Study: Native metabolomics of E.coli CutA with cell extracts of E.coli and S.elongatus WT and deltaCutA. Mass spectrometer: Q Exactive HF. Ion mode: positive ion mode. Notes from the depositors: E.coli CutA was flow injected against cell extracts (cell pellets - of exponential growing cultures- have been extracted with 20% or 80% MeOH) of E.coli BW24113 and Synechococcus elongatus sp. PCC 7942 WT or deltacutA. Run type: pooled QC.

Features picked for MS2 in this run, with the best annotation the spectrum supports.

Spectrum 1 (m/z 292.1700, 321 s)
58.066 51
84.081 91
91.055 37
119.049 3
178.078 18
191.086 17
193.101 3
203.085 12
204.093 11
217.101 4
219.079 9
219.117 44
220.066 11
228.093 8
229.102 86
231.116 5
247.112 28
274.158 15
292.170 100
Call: C20H22NO+; most likely C20H21NO as [M+H]+. No structure assigned. Likely class: Dibenzocycloheptenes. Confidence 0.92.
Assigned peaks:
- 292.170 C20H22NO+ (precursor)
- 229.102 C18H13+ (C2H9NO lost)
- 219.117 C17H15+ (C3H7NO lost)
- 204.093 C16H12+•
- 191.086 C15H11+
- 178.078 C14H10+•
- 91.055 C7H7+
- 84.081 C5H10N+
- 58.066 C3H8N+
Possible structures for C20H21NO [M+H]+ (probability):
- CN(C)CCC=C1c2ccccc2C2OC2c2ccccc21: 0.24
- CN(C)CCC=C1c2ccccc2CC(=O)c2ccccc21 (in silico): 0.14
- none of these: 0.62

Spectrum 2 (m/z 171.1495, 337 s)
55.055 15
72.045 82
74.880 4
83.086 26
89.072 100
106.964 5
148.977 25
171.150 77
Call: C9H19N2O+; most likely C9H18N2O as [M+H]+. No structure assigned. Confidence 0.90.
Assigned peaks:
- 171.150 C9H19N2O+ (precursor)
- 89.072 C3H9N2O+ (C6H10 lost)
- 83.086 C6H11+ (C3H8N2O lost)
- 72.045 C3H6NO+ (C6H13N lost)
- 55.055 C4H7+
Possible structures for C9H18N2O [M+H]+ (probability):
- 3-Cyclohexyl-1,1-dimethylurea, CN(C)C(=O)NC1CCCCC1: 0.28
- none of these: 0.72

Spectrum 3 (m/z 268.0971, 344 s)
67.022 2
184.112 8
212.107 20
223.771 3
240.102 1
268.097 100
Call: Composition C16H14NO3+; not identified further. Likely class: Coumarins and derivatives. Confidence 1.00.
Assigned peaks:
- 268.097 C16H14NO3+ (precursor)
- 240.102 C15H14NO2+ (CO lost)
- 212.107 C14H14NO+ (C2O2 lost)
- 184.112 C13H14N+ (C3O3 lost)
Possible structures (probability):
- Coumarin 343, O=C(O)c1cc2cc3c4c(c2oc1=O)CCCN4CCC3 as [M+H-H2O]+: 0.30
- Cc1cc(=O)oc2c1c(=O)n1c3c(cccc23)CCC1 as [M+H]+: 0.04
- none of these: 0.66

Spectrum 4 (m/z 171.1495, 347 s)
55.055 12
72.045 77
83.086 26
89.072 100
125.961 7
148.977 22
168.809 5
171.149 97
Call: C9H19N2O+; most likely C9H18N2O as [M+H]+. No structure assigned. Confidence 0.90.
Assigned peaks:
- 171.149 C9H19N2O+ (precursor)
- 89.072 C3H9N2O+ (C6H10 lost)
- 83.086 C6H11+ (C3H8N2O lost)
- 72.045 C3H6NO+ (C6H13N lost)
- 55.055 C4H7+
Possible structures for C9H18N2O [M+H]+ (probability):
- 3-Cyclohexyl-1,1-dimethylurea, CN(C)C(=O)NC1CCCCC1: 0.28
- none of these: 0.72

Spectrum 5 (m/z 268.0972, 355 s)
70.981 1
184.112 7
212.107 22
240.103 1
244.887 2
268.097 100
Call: Composition C16H14NO3+; not identified further. Likely class: Coumarins and derivatives. Confidence 1.00.
Assigned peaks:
- 268.097 C16H14NO3+ (precursor)
- 240.103 C15H14NO2+ (CO lost)
- 212.107 C14H14NO+ (C2O2 lost)
- 184.112 C13H14N+ (C3O3 lost)
Possible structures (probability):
- Coumarin 343, O=C(O)c1cc2cc3c4c(c2oc1=O)CCCN4CCC3 as [M+H-H2O]+: 0.30
- Cc1cc(=O)oc2c1c(=O)n1c3c(cccc23)CCC1 as [M+H]+: 0.04
- none of these: 0.66

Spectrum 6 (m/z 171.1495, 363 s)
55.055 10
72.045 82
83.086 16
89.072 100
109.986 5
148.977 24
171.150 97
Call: C9H19N2O+; most likely C9H18N2O as [M+H]+. No structure assigned. Confidence 0.90.
Assigned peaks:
- 171.150 C9H19N2O+ (precursor)
- 89.072 C3H9N2O+ (C6H10 lost)
- 83.086 C6H11+ (C3H8N2O lost)
- 72.045 C3H6NO+ (C6H13N lost)
- 55.055 C4H7+
Possible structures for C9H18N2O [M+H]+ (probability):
- 3-Cyclohexyl-1,1-dimethylurea, CN(C)C(=O)NC1CCCCC1: 0.28
- none of these: 0.72

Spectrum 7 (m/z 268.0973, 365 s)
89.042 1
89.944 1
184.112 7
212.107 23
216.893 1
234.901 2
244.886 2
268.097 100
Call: Composition C16H14NO3+; not identified further. Likely class: Coumarins and derivatives. Confidence 0.99.
Assigned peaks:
- 268.097 C16H14NO3+ (precursor)
- 212.107 C14H14NO+ (C2O2 lost)
- 184.112 C13H14N+ (C3O3 lost)
Possible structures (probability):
- Coumarin 343, O=C(O)c1cc2cc3c4c(c2oc1=O)CCCN4CCC3 as [M+H-H2O]+: 0.30
- 1-(4-methoxyphenyl)-4-phenylazetidine-2,3-dione, COc1ccc(N2C(=O)C(=O)C2c2ccccc2)cc1 as [M+H]+: 0.04
- none of these: 0.66

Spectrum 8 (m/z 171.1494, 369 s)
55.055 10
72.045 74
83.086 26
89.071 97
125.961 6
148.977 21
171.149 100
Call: C9H19N2O+; most likely C9H18N2O as [M+H]+. No structure assigned. Confidence 0.90.
Assigned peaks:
- 171.149 C9H19N2O+ (precursor)
- 89.071 C3H9N2O+ (C6H10 lost)
- 83.086 C6H11+ (C3H8N2O lost)
- 72.045 C3H6NO+ (C6H13N lost)
- 55.055 C4H7+
Possible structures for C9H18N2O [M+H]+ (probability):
- 3-Cyclohexyl-1,1-dimethylurea, CN(C)C(=O)NC1CCCCC1: 0.28
- none of these: 0.72

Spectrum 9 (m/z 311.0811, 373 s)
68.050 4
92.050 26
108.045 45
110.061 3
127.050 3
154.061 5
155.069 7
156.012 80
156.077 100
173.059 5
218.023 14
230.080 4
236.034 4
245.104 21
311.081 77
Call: [M+H]+, C12H14N4O4S, COc1cc(NS(=O)(=O)c2ccc(N)cc2)nc(OC)n1, Sulfadimethoxine [level 2] Alternative with the same formula: Sulfadoxine (COc1ncnc(NS(=O)(=O)c2ccc(N)cc2)c1OC). Compound class: Benzene and substituted derivatives.
Assigned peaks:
- 311.081 C12H15N4O4S+ (precursor)
- 245.104 C12H13N4O2+ (H2O2S lost)
- 218.023 C6H8N3O4S+ (C6H7N lost)
- 156.077 C6H10N3O2+
- 156.012 C6H6NO2S+
- 154.061 C6H8N3O2+
- 127.050 C5H7N2O2+
- 110.061 C6H8NO+
- 108.045 C6H6NO+
- 92.050 C6H6N+
- 68.050 C4H6N+

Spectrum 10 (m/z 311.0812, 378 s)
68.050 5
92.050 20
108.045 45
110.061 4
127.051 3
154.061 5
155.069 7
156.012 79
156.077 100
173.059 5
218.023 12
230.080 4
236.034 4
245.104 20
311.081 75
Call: [M+H]+ of Sulfadimethoxine (C12H14N4O4S); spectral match. COc1cc(NS(=O)(=O)c2ccc(N)cc2)nc(OC)n1 Ambiguous: Sulfadoxine (COc1ncnc(NS(=O)(=O)c2ccc(N)cc2)c1OC) fits too. Class: Benzene and substituted derivatives.
Assigned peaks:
- 311.081 C12H15N4O4S+ (precursor)
- 245.104 C12H13N4O2+ (H2O2S lost)
- 218.023 C6H8N3O4S+ (C6H7N lost)
- 156.077 C6H10N3O2+
- 156.012 C6H6NO2S+
- 154.061 C6H8N3O2+
- 127.051 C5H7N2O2+
- 110.061 C6H8NO+
- 108.045 C6H6NO+
- 92.050 C6H6N+
- 68.050 C4H6N+

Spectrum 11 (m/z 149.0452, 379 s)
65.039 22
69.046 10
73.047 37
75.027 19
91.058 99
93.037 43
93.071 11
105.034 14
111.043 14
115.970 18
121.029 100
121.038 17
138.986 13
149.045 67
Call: No confident match or formula.

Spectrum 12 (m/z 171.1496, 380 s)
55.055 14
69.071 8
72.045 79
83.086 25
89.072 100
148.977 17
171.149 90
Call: C9H19N2O+; most likely C9H18N2O as [M+H]+. No structure assigned. Confidence 0.90.
Assigned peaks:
- 171.149 C9H19N2O+ (precursor)
- 89.072 C3H9N2O+ (C6H10 lost)
- 83.086 C6H11+ (C3H8N2O lost)
- 72.045 C3H6NO+ (C6H13N lost)
- 69.071 C5H9+
- 55.055 C4H7+
Possible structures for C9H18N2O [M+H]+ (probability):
- 3-Cyclohexyl-1,1-dimethylurea, CN(C)C(=O)NC1CCCCC1: 0.28
- none of these: 0.72

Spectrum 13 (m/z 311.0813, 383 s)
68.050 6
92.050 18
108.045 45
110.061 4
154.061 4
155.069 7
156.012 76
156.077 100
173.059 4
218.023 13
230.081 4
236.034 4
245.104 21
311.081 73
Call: [M+H]+, C12H14N4O4S, COc1cc(NS(=O)(=O)c2ccc(N)cc2)nc(OC)n1, Sulfadimethoxine [level 2] Ambiguous: Sulfadoxine (COc1ncnc(NS(=O)(=O)c2ccc(N)cc2)c1OC) fits too. Class: Benzene and substituted derivatives.
Assigned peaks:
- 311.081 C12H15N4O4S+ (precursor)
- 245.104 C12H13N4O2+ (H2O2S lost)
- 218.023 C6H8N3O4S+ (C6H7N lost)
- 156.077 C6H10N3O2+
- 156.012 C6H6NO2S+
- 154.061 C6H8N3O2+
- 110.061 C6H8NO+
- 108.045 C6H6NO+
- 92.050 C6H6N+

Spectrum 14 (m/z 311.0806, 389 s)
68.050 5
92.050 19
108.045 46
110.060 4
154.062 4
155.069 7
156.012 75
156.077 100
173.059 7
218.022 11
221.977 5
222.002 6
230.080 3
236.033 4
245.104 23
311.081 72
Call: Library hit: Sulfadimethoxine; C12H14N4O4S; [M+H]+; COc1cc(NS(=O)(=O)c2ccc(N)cc2)nc(OC)n1. The isomer Sulfadoxine (COc1ncnc(NS(=O)(=O)c2ccc(N)cc2)c1OC) fits about as well. (Benzenoids > Benzene and substituted derivatives).
Assigned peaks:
- 311.081 C12H15N4O4S+ (precursor)
- 245.104 C12H13N4O2+ (H2O2S lost)
- 156.077 C6H10N3O2+
- 156.012 C6H6NO2S+
- 154.062 C6H8N3O2+
- 110.060 C6H8NO+
- 108.045 C6H6NO+
- 92.050 C6H6N+

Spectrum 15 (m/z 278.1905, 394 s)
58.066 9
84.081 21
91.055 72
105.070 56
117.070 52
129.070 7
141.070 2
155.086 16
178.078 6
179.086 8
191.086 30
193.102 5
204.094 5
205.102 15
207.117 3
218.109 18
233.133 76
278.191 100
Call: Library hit: Amitriptyline; C20H23N; [M+H]+; C1Cc2ccccc2C(=CCCN(C)C)c2ccccc21. Class: Benzenoids / Dibenzocycloheptenes.
Assigned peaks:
- 278.191 C20H24N+ (precursor)
- 233.133 C18H17+ (C2H7N lost)
- 218.109 C17H14+•
- 207.117 C16H15+ (C4H9N lost)
- 205.102 C16H13+ (C4H11N lost)
- 193.102 C15H13+ (C5H11N lost)
- 191.086 C15H11+ (C5H13N lost)
- 179.086 C14H11+ (C6H13N lost)
- 155.086 C12H11+
- 141.070 C11H9+
- 129.070 C10H9+
- 117.070 C9H9+
- 105.070 C8H9+
- 91.055 C7H7+ benzyl/tropylium
- 84.081 C5H10N+
- 58.066 C3H8N+ dimethyliminium

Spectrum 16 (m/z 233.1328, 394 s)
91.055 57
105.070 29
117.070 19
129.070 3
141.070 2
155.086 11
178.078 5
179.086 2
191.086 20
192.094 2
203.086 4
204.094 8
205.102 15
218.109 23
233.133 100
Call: Composition C18H17+; not identified further. Confidence 1.00.
Assigned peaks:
- 233.133 C18H17+ (precursor)
- 218.109 C17H14+•
- 205.102 C16H13+ (C2H4 lost)
- 204.094 C16H12+•
- 203.086 C16H11+ (C2H6 lost)
- 191.086 C15H11+ (C3H6 lost)
- 155.086 C12H11+ (C6H6 lost)
- 129.070 C10H9+
- 117.070 C9H9+
- 105.070 C8H9+
- 91.055 C7H7+

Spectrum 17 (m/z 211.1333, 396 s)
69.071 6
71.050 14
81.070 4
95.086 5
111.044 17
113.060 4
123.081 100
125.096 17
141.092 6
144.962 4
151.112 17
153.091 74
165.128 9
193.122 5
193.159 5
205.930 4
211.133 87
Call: Composition C12H19O3+; not identified further. Confidence 1.00.
Assigned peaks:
- 211.133 C12H19O3+ (precursor)
- 193.122 C12H17O2+ (H2O lost)
- 165.128 C11H17O+ (CH2O2 lost)
- 153.091 C9H13O2+ (C3H6O lost)
- 151.112 C10H15O+ (C2H4O2 lost)
- 141.092 C8H13O2+ (C4H6O lost)
- 125.096 C8H13O+ (C4H6O2 lost)
- 123.081 C8H11O+ (C4H8O2 lost)
- 113.060 C6H9O2+ (C6H10O lost)
- 111.044 C6H7O2+
- 95.086 C7H11+
- 81.070 C6H9+
- 71.050 C4H7O+
- 69.071 C5H9+

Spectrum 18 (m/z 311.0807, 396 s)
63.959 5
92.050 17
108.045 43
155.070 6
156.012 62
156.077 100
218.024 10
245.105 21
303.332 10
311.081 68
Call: Sulfadimethoxine, C12H14N4O4S, [M+H]+, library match (level 2). SMILES c1(OC)nc(NS(=O)(=O)c2ccc(N)cc2)cc(OC)n1. Compound class: Benzenoids > Benzene and substituted derivatives.
Assigned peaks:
- 311.081 C12H15N4O4S+ (precursor)
- 245.105 C12H13N4O2+ (H2O2S lost)
- 218.024 C6H8N3O4S+ (C6H7N lost)
- 156.077 C6H10N3O2+
- 156.012 C6H6NO2S+
- 108.045 C6H6NO+
- 92.050 C6H6N+
